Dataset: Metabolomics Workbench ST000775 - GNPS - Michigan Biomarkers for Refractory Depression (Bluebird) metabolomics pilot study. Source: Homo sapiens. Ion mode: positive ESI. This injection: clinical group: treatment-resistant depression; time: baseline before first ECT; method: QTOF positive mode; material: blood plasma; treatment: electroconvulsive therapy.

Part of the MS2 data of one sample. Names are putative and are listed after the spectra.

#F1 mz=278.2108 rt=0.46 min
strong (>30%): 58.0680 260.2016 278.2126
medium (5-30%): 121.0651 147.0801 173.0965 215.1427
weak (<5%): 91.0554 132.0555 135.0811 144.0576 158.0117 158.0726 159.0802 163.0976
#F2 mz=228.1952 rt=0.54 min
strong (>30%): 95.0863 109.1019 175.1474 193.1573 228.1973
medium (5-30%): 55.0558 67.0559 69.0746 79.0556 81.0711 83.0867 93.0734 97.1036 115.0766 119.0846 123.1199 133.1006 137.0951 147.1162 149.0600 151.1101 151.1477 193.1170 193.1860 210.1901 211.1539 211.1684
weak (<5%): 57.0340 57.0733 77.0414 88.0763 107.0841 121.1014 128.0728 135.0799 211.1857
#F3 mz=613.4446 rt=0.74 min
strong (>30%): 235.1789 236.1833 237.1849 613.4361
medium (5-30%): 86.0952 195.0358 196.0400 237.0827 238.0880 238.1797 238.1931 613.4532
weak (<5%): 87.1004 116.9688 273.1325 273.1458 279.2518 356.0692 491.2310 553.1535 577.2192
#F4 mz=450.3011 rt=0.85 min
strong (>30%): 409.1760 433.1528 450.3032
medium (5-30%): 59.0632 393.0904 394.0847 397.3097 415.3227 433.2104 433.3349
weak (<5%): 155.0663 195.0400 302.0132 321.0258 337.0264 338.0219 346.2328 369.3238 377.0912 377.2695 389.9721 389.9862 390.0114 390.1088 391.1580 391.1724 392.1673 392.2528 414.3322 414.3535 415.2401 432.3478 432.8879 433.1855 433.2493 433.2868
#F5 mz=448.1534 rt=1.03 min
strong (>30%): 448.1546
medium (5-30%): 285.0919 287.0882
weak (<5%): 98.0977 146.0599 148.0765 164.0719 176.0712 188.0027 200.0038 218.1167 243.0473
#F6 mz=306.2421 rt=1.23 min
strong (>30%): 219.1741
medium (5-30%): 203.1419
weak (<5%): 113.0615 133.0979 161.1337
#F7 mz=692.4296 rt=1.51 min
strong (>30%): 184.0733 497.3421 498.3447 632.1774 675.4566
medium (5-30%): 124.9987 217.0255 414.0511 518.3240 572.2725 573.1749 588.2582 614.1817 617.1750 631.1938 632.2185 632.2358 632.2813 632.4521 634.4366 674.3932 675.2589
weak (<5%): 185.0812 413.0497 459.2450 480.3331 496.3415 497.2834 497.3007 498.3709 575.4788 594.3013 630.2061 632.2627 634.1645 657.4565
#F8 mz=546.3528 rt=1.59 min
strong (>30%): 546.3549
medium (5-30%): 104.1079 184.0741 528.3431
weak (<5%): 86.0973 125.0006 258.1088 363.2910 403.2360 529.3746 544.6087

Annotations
F1 (278.2108): Venlafaxine, C17H27NO2, [M+H]+, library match (level 2). SMILES COc1ccc(C(CN(C)C)C2(O)CCCCC2)cc1.
Peak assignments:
- 91.0554 C7H7+ benzyl/tropylium
- 121.0651 C8H9O+
- 135.0811 C9H11O+
- 147.0801 C10H11O+
- 215.1427 C15H19O+ loss of C2H9NO
- 260.2016 C17H26NO+ loss of H2O
- 278.2126 precursor
F2 (228.1952): Composition C13H26NO2+; not identified further. Confidence 1.00.
Peak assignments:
- 57.0340 C3H5O+
- 81.0711 C6H9+
- 83.0867 C6H11+
- 88.0763 C4H10NO+
- 95.0863 C7H11+
- 109.1019 C8H13+
- 115.0766 C6H11O2+
- 119.0846 C9H11+
- 121.1014 C9H13+
- 133.1006 C10H13+ loss of C3H13NO2
- 147.1162 C11H15+ loss of C2H11NO2
- 151.1477 C11H19+ loss of C2H7NO2
- 175.1474 C13H19+ loss of 2 H2O + NH3
- 211.1684 C13H23O2+ loss of NH3
- 228.1973 precursor
F3 (613.4446): Unassigned.
F4 (450.3011): No annotation.
F5 (448.1534): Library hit: Aripiprazole; C23H27Cl2N3O2; [M+H]+; O=C1CCc2ccc(OCCCCN3CCN(c4cccc(Cl)c4Cl)CC3)cc2N1.
Peak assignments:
- 98.0977 C6H12N+
- 146.0599 C9H8NO+
- 148.0765 C9H10NO+
- 164.0719 C9H10NO2+
- 176.0712 C10H10NO2+
- 200.0038 C9H8Cl2N+
- 218.1167 C13H16NO2+
- 285.0919 C14H19Cl2N2+
- 448.1546 precursor
F6 (306.2421): Composition C19H32NO2+; not identified further. Confidence 1.00.
Peak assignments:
- 203.1419 C14H19O+
- 219.1741 C15H23O+ loss of C4H9NO
F7 (692.4296): Lipid: PC 30:7 (C38H62NO8P, [M+H]+). Sum composition; the individual chains are not resolved.
Peak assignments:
- 184.0733 C5H15NO4P+
- 217.0255 C8H10O5P+
- 518.3240 C26H49NO7P+
F8 (546.3528): lysophosphatidylcholine; LPC 20:3; C28H52NO7P; [M+H]+.
Peak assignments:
- 104.1079 C5H14NO+
- 125.0006 C2H6O4P+
- 184.0741 C5H15NO4P+
- 528.3431 C28H51NO6P+ loss of H2O
- 546.3549 precursor
